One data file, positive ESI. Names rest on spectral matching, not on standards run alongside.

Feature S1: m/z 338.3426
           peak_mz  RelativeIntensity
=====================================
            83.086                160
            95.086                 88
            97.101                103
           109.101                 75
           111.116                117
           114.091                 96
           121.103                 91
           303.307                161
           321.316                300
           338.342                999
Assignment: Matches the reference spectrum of FA 22:1 amide: C22H43NO, ion [M+H]+. tR 476 s.
Peak assignments: 83.086: C6H11+; 95.086: C7H11+; 97.101: C7H13+; 109.101: C8H13+; 111.116: C8H15+; 114.091: C6H12NO+; 303.307: C22H39+; 321.316: C22H41O+; 338.342: precursor

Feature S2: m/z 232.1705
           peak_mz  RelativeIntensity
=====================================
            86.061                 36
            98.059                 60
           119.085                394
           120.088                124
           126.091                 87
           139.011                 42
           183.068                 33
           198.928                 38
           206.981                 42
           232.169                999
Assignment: Composition C15H22NO+; not identified further. tR 231 s.
Peak assignments: 119.085: C9H11+; 126.091: C7H12NO+; 232.169: precursor

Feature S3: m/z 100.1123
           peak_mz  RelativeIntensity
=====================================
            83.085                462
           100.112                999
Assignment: Composition C6H14N+; not identified further. tR 35 s.
Peak assignments: 83.085: C6H11+; 100.112: precursor

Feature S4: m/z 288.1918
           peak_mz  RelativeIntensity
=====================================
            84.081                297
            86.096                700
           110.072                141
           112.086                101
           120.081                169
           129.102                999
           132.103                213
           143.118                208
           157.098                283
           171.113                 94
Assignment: C13H26N3O4+; most likely C13H25N3O4 as [M+H]+. No structure assigned. tR 144 s.
Chance of each structure for C13H25N3O4 [M+H]+: Gly-Val-Ile, CCC(C)C(NC(=O)C(NC(=O)CN)C(C)C)C(=O)O, p=6%; Gly-Val-Leu, CC(C)CC(NC(=O)C(NC(=O)CN)C(C)C)C(=O)O, p=4%; something else, p=90%
Peak assignments: 84.081: C5H10N+; 86.096: C5H12N+; 110.072: C5H8N3+; 120.081: C8H10N+; 129.102: C6H13N2O+; 132.103: C6H14NO2+; 143.118: C7H15N2O+; 157.098: C7H13N2O2+; 171.113: C8H15N2O2+

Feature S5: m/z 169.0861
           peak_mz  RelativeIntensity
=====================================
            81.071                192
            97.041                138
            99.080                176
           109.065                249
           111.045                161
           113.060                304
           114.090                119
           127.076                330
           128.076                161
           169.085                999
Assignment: Composition C9H13O3+; not identified further. tR 554 s.
Peak assignments: 81.071: C6H9+; 99.080: C6H11O+; 109.065: C7H9O+; 111.045: C6H7O2+; 113.060: C6H9O2+; 127.076: C7H11O2+; 169.085: precursor

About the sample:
Organism or sample type: Eggerthella sinensis
Instrument: maXis
Preparation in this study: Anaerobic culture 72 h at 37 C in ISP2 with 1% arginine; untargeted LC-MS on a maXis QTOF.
Sample metadata: time: 72 h; medium: ISP2 with 1% arginine; strain: DSM16107; method: maXis; setting: anaerobic, 37 C
Study: UCSF E lenta cultures of 30 isolates
